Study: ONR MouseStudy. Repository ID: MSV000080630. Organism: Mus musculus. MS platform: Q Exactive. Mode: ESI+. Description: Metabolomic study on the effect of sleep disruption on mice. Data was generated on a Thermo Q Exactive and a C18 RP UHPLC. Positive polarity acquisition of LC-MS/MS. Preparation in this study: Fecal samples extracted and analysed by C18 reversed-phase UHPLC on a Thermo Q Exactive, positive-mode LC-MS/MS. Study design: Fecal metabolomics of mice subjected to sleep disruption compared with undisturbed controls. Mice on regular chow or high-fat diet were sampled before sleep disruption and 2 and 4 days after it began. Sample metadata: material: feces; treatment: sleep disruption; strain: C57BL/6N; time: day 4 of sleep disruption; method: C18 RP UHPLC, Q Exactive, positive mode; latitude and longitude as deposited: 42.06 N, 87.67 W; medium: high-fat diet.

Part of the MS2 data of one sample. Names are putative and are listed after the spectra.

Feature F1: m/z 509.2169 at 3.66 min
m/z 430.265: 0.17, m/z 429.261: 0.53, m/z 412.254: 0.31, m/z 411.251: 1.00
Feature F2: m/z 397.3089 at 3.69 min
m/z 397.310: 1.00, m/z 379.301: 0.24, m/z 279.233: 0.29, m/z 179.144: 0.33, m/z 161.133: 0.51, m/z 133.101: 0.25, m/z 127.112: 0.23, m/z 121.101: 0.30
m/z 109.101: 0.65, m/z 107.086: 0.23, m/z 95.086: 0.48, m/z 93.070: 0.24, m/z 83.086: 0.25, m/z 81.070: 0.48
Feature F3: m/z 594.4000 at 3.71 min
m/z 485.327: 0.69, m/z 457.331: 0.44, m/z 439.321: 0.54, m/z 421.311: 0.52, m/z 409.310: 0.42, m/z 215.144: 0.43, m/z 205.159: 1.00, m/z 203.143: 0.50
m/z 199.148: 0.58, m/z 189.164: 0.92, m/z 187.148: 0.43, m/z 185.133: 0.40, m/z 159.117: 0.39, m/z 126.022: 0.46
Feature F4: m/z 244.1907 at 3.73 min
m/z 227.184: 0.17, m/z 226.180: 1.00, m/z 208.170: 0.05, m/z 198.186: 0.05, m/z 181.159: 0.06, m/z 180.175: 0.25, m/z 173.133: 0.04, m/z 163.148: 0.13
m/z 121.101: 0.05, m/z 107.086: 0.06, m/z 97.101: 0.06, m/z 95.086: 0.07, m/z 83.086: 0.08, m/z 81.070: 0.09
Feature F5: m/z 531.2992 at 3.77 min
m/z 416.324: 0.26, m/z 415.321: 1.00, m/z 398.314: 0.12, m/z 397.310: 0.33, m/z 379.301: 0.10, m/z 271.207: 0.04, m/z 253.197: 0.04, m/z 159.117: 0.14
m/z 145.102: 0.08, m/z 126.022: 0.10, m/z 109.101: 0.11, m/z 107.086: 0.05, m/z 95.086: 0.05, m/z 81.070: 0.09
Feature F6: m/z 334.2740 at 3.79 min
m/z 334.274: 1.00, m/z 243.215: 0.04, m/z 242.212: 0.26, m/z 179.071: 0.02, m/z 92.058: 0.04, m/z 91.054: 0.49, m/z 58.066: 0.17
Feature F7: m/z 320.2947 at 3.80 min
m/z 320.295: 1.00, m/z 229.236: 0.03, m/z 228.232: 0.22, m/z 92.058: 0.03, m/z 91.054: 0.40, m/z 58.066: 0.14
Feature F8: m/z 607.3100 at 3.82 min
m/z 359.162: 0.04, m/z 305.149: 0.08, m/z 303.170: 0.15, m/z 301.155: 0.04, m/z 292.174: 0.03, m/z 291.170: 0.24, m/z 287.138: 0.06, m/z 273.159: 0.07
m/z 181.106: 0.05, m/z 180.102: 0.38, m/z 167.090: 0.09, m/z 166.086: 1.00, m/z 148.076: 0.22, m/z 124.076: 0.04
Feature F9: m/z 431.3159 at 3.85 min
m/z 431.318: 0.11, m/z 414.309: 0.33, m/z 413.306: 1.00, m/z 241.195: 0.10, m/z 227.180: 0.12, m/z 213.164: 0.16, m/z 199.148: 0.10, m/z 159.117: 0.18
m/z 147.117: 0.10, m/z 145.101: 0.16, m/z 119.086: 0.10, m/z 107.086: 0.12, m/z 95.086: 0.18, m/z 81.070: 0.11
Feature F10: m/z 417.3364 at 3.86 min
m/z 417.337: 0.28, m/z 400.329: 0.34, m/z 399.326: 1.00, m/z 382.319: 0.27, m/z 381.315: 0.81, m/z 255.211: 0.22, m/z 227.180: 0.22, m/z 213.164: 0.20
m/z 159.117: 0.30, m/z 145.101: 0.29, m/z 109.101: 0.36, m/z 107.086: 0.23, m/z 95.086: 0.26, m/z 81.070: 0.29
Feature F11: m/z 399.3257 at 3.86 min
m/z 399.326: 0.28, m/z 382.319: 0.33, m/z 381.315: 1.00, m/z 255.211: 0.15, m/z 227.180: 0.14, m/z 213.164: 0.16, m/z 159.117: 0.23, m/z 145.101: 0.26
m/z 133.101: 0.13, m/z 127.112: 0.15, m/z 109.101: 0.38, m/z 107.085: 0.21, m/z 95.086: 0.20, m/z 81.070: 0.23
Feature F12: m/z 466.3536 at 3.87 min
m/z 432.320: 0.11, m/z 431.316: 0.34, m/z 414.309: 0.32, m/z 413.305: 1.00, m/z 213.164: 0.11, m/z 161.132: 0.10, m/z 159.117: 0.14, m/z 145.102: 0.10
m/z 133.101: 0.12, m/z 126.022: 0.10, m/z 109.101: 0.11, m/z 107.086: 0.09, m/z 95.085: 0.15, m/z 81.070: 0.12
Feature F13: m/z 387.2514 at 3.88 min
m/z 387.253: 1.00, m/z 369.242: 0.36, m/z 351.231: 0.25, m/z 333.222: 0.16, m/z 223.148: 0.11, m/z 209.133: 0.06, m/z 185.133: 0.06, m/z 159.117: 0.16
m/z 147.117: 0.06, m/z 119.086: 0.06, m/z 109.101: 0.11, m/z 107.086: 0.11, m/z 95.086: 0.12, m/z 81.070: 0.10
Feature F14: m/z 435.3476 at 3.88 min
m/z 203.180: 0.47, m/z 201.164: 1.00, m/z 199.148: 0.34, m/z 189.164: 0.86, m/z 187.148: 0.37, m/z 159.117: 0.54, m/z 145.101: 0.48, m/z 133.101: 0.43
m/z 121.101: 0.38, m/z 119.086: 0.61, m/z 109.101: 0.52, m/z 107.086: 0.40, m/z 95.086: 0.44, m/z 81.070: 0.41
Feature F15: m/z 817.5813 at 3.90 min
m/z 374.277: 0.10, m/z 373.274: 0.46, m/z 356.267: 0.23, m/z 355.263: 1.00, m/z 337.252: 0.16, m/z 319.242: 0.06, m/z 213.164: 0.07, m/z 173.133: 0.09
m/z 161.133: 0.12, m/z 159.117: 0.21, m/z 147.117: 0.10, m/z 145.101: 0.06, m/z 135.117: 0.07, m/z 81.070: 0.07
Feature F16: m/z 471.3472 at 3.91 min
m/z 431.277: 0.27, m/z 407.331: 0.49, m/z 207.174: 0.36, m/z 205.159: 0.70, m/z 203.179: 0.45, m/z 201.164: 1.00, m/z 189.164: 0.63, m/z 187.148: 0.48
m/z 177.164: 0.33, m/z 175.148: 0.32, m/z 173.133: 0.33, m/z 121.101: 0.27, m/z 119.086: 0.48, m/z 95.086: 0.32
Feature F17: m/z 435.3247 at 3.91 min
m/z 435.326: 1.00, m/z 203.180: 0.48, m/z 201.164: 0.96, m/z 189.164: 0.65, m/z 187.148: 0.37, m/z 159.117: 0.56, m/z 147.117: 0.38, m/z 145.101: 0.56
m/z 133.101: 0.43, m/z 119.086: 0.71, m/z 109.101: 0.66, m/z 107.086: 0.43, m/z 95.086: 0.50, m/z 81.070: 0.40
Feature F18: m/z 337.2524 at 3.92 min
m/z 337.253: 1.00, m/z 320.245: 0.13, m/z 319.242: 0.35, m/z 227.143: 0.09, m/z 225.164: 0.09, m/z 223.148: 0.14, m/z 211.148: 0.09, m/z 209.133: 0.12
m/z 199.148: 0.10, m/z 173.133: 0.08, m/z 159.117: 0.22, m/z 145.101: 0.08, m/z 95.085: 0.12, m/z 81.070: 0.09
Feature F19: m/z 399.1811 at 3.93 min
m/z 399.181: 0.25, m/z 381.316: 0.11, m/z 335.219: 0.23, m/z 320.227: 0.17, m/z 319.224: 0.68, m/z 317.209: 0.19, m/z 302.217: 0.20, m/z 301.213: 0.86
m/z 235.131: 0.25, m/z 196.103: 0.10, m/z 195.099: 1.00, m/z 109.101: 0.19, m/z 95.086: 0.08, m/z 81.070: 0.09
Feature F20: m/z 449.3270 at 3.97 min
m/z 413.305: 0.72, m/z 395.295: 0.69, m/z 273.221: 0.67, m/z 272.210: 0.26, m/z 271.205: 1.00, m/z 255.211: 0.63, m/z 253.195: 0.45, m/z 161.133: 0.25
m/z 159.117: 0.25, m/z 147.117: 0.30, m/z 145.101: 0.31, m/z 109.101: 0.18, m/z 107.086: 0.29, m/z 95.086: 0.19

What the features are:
F1 (509.2169): C24H38NaO8S+; most likely C24H38O8S as [M+Na]+. No structure assigned. Confidence 0.99.
Candidates for C24H38O8S [M+Na]+, with the chance of each: CC(CCC(=O)O)C1CCC2C3C(O)CC4CC(OS(=O)(=O)O)CCC4(C)C3CC(=O)C12C (in silico) (13%); CC(CCC(=O)O)C1CCC2C3C(OS(=O)(=O)O)CC4CC(=O)CCC4(C)C3CC(O)C12C (13%); CC(CCC(=O)O)C1CCC2C3C(=O)CC4CC(O)CCC4(C)C3CC(OS(=O)(=O)O)C12C (in silico) (3%); something else (71%)
Annotated peaks: 411.251 C24H36NaO4+ (H2O4S lost); 429.261 C24H38NaO5+ (SO3 lost)
F2 (397.3089): Composition C27H41O2+; not identified further.
Candidates, with the chance of each: CC(CCC(=O)C(C)(C)O)C1CCC2C3=CC=C4CCCC(O)C4(C)C3CCC21C as [M+H-H2O]+ (7%); 25-hydroxy-24-oxocalciol, C=C1CCC(O)CC1=CC=C1CCCC2(C)C1CCC2C(C)CCC(=O)C(C)(C)O as [M+H-H2O]+ (6%); CC(CCC(=O)C(C)(C)O)C1CCC2C3=CC=C4CC(O)CCC4(C)C3CCC21C as [M+H-H2O]+ (5%); Calcitetrol, C=C1C(=CC=C2CCCC3(C)C2CCC3C(C)CCC(O)C(C)(C)O)CC(O)CC1O as [M+H-2H2O]+ (5%); 16-Dehydroepicalcitriol, C=C1C(=CC=C2CCCC3(C)C(C(C)CCCC(C)(C)O)=CCC23)CC(O)CC1O as [M+H-H2O]+ (5%); something else (72%)
Annotated peaks: 81.070 C6H9+; 83.086 C6H11+; 93.070 C7H9+; 95.086 C7H11+; 107.086 C8H11+; 109.101 C8H13+; 121.101 C9H13+; 127.112 C8H15O+; 133.101 C10H13+; 161.133 C12H17+; 179.144 C12H19O+; 279.233 C18H31O2+; 379.301 C27H39O+ (H2O lost); 397.310 C27H41O2+ (precursor)
F3 (594.4000): Composition C33H56NO8+; not identified further. Confidence 0.97.
Annotated peaks: 159.117 C12H15+; 185.133 C14H17+; 187.148 C14H19+; 189.164 C14H21+; 199.148 C15H19+; 203.143 C14H19O+; 205.159 C14H21O+; 215.144 C15H19O+; 457.331 C29H45O4+; 485.327 C30H45O5+
F4 (244.1907): C13H26NO3+; most likely C13H25NO3 as [M+H]+. No structure assigned.
Candidates for C13H25NO3 [M+H]+, with the chance of each: 13-amino-13-oxotridecanoic acid, NC(=O)CCCCCCCCCCCC(=O)O (in silico) (21%); something else (79%)
Annotated peaks: 81.070 C6H9+; 83.086 C6H11+; 95.086 C7H11+; 97.101 C7H13+; 107.086 C8H11+; 121.101 C9H13+; 163.148 C12H19+ (CH7NO3 lost); 173.133 C13H17+ (H9NO3 lost); 180.175 C12H22N+ (CH2O2 + H2O lost); 181.159 C12H21O+ (CH5NO2 lost); 198.186 C12H24NO+ (CH2O2 lost); 208.170 C13H22NO+ (2 H2O lost); 226.180 C13H24NO2+ (H2O lost)
F5 (531.2992): Level 3: related to the [M+H-H2O]+ ion of a known compound, CC(CCCC(C)(O)COS(=O)(=O)O)C1CCC2C3C(O)CC4CC(O)CCC4(C)C3CC(O)C12C, with +O (+15.9949 Da). Ion formula C27H47O8S+. Treat the relationship as a lead only.
Annotated peaks: 107.086 C8H11+; 109.101 C8H13+; 145.102 C11H13+; 159.117 C12H15+; 253.197 C19H25+; 271.207 C19H27O+; 379.301 C24H43OS+; 415.321 C24H47O3S+
F6 (334.2740): C21H36NO2+; most likely C21H36NO2 as [M]+. No structure assigned.
Candidates for C21H36NO2 [M]+, with the chance of each: C[N+](C)(CCCCCCCCCCCC(=O)O)Cc1ccccc1 (in silico) (22%); something else (78%)
Annotated peaks: 58.066 C3H8N+; 91.054 C7H7+; 242.212 C14H28NO2+ (C7H8 lost); 334.274 C21H36NO2+ (precursor)
F7 (320.2947): C21H38NO+; most likely C21H38NO as [M]+. No structure assigned.
Candidates for C21H38NO [M]+, with the chance of each: benzyl-(12-hydroxydodecyl)-dimethylazanium, C[N+](C)(CCCCCCCCCCCCO)Cc1ccccc1 (48%); benzyl-(2-hydroxydodecyl)-dimethylazanium, CCCCCCCCCCC(O)C[N+](C)(C)Cc1ccccc1 (12%); benzyl-(11-hydroxydodecyl)-dimethylazanium, CC(O)CCCCCCCCCC[N+](C)(C)Cc1ccccc1 (10%); something else (30%)
Annotated peaks: 58.066 C3H8N+; 91.054 C7H7+; 228.232 C14H30NO+ (C7H8 lost); 320.295 C21H38NO+ (precursor)
F8 (607.3100): C33H43N4O7+; most likely C33H42N4O7 as [M+H]+. No structure assigned.
Annotated peaks: 124.076 C7H10NO+; 148.076 C9H10NO+; 166.086 C9H12NO2+; 180.102 C10H14NO2+; 273.159 C16H21N2O2+; 287.138 C16H19N2O3+; 291.170 C16H23N2O3+; 301.155 C17H21N2O3+; 303.170 C17H23N2O3+; 305.149 C16H21N2O4+
F9 (431.3159): Composition C27H43O4+; not identified further.
Annotated peaks: 81.070 C6H9+; 95.086 C7H11+; 107.086 C8H11+; 119.086 C9H11+; 145.101 C11H13+; 147.117 C11H15+; 159.117 C12H15+; 199.148 C15H19+; 213.164 C16H21+; 227.180 C17H23+; 241.195 C18H25+; 413.306 C27H41O3+ (H2O lost); 431.318 C27H43O4+ (precursor)
F10 (417.3364): Composition C27H45O3+; not identified further. Confidence 1.00.
Annotated peaks: 81.070 C6H9+; 95.086 C7H11+; 107.086 C8H11+; 109.101 C8H13+; 145.101 C11H13+; 159.117 C12H15+; 213.164 C16H21+; 227.180 C17H23+; 255.211 C19H27+; 381.315 C27H41O+ (2 H2O lost); 399.326 C27H43O2+ (H2O lost); 417.337 C27H45O3+ (precursor)
F11 (399.3257): Composition C27H43O2+; not identified further. Confidence 0.99.
Annotated peaks: 81.070 C6H9+; 95.086 C7H11+; 107.085 C8H11+; 109.101 C8H13+; 127.112 C8H15O+; 133.101 C10H13+; 145.101 C11H13+; 159.117 C12H15+; 213.164 C16H21+; 227.180 C17H23+; 255.211 C19H27+; 381.315 C27H41O+ (H2O lost); 399.326 C27H43O2+ (precursor)
F12 (466.3536): C27H48NO5+; most likely C27H44O5 as [M+NH4]+. No structure assigned. Class: Steroids and steroid derivatives. Confidence 0.96.
Candidates for C27H44O5 [M+NH4]+, with the chance of each: CC(=CCCC(C)C1CCC2C3C(O)CC4CC(O)CCC4(C)C3CC(O)C12C)C(=O)O (12%); CC(CCC(O)C(C)C(=O)O)C1CCC2C3C(O)C=C4CC(O)CCC4(C)C3CCC12C (7%); something else (81%)
Annotated peaks: 81.070 C6H9+; 95.085 C7H11+; 107.086 C8H11+; 109.101 C8H13+; 133.101 C10H13+; 145.102 C11H13+; 159.117 C12H15+; 161.132 C12H17+; 213.164 C16H21+; 413.305 C27H41O3+ (2 H2O + NH3 lost); 431.316 C27H43O4+ (H2O + NH3 lost)
F13 (387.2514): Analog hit: cholic acid | CC(CCC(=O)O)C1CCC2C3C(O)CC4CC(O)CCC4(C)C3CC(O)C12C | [M+H-H2O]+ | delta -4.0313 | -H4. Ion formula C24H35O4+. The formula is firmer than the structure.
Annotated peaks: 81.070 C6H9+; 95.086 C7H11+; 107.086 C8H11+; 109.101 C8H13+; 119.086 C9H11+; 147.117 C11H15+; 159.117 C12H15+; 185.133 C14H17+; 209.133 C16H17+; 223.148 C17H19+; 333.222 C24H29O+ (3 H2O lost); 351.231 C24H31O2+ (2 H2O lost); 369.242 C24H33O3+ (H2O lost); 387.253 C24H35O4+ (precursor)
F14 (435.3476): Composition C27H47O4+; not identified further. This ion alone may not settle the call. Confidence 0.97.
Annotated peaks: 81.070 C6H9+; 95.086 C7H11+; 107.086 C8H11+; 109.101 C8H13+; 119.086 C9H11+; 121.101 C9H13+; 133.101 C10H13+; 145.101 C11H13+; 159.117 C12H15+; 187.148 C14H19+; 189.164 C14H21+; 199.148 C15H19+; 201.164 C15H21+; 203.180 C15H23+
F15 (817.5813): Composition C48H81O10+; not identified further. Confidence 1.00.
Candidates for C24H40O5 [2M+H]+, with the chance of each: Muricholic acid, CC(CCC(=O)O)C1CCC2C3C(O)C(O)C4CC(O)CCC4(C)C3CCC12C (30%); something else (70%)
Annotated peaks: 81.070 C6H9+; 135.117 C10H15+; 145.101 C11H13+; 147.117 C11H15+; 159.117 C12H15+; 161.133 C12H17+; 173.133 C13H17+; 213.164 C16H21+; 319.242 C24H31+; 337.252 C24H33O+; 355.263 C24H35O2+; 373.274 C24H37O3+
F16 (471.3472): Composition C30H47O4+; not identified further.
Candidates, with the chance of each: euscaphic acid, CC1CCC2(C(=O)O)CCC3(C)C(=CCC4C5(C)CC(O)C(O)C(C)(C)C5CCC43C)C2C1(C)O as [M+H-H2O]+ (30%); Goreishic acid I, CC1=C2C3=CCC4C5(C)CC(O)C(O)C(C)(C)C5CCC4(C)C3(C)CCC2(C(=O)O)CCC1C as [M+H]+ (4%); 3-Oxopomolic acid, CC1CCC2(C(=O)O)CCC3(C)C(=CCC4C5(C)CCC(=O)C(C)(C)C5CCC43C)C2C1(C)O as [M+H]+ (3%); something else (63%)
Annotated peaks: 95.086 C7H11+; 119.086 C9H11+; 121.101 C9H13+; 173.133 C13H17+; 175.148 C13H19+; 177.164 C13H21+; 187.148 C14H19+; 189.164 C14H21+; 201.164 C15H21+; 203.179 C15H23+; 205.159 C14H21O+; 207.174 C14H23O+; 407.331 C29H43O+ (CH2O2 + H2O lost)
F17 (435.3247): Composition C30H43O2+; not identified further. Confidence 1.00.
Annotated peaks: 81.070 C6H9+; 95.086 C7H11+; 107.086 C8H11+; 109.101 C8H13+; 119.086 C9H11+; 133.101 C10H13+; 145.101 C11H13+; 147.117 C11H15+; 159.117 C12H15+; 187.148 C14H19+; 189.164 C14H21+; 201.164 C15H21+; 203.180 C15H23+; 435.326 C30H43O2+ (precursor)
F18 (337.2524): Best ion formula, uncertain: C24H33O+. Confidence 0.54. Possibly an in-source product of F15.
Annotated peaks: 81.070 C6H9+; 95.085 C7H11+; 145.101 C11H13+; 159.117 C12H15+; 173.133 C13H17+; 199.148 C15H19+; 209.133 C16H17+; 211.148 C16H19+; 223.148 C17H19+; 225.164 C17H21+; 227.143 C16H19O+; 319.242 C24H31+ (H2O lost); 337.253 C24H33O+ (precursor)
F19 (399.1811): C18H32NaO6S+; most likely C18H32O6S as [M+Na]+. No structure assigned.
Annotated peaks: 81.070 C6H9+; 95.086 C7H11+; 109.101 C8H13+; 195.099 C9H16NaO3+; 235.131 C12H20NaO3+; 301.213 C18H30NaO2+ (H2O4S lost); 317.209 C18H30NaO3+ (H2O3S lost); 319.224 C18H32NaO3+ (SO3 lost); 335.219 C18H32NaO4+ (O2S lost); 399.181 C18H32NaO6S+ (precursor)
F20 (449.3270): Level 3: related to the [M+H-2H2O]+ ion of 5beta-Bufol, CC(CCCC(C)(O)CO)C1CCC2C3C(O)CC4CC(O)CCC4(C)C3CC(O)C12C, with +O2 (+31.9898 Da). Ion formula C27H45O5+. Treat the relationship as a lead only.
Annotated peaks: 95.086 C7H11+; 107.086 C8H11+; 109.101 C8H13+; 145.101 C11H13+; 147.117 C11H15+; 159.117 C12H15+; 161.133 C12H17+; 255.211 C19H27+; 271.205 C19H27O+; 273.221 C19H29O+; 395.295 C27H39O2+ (3 H2O lost); 413.305 C27H41O3+ (2 H2O lost)
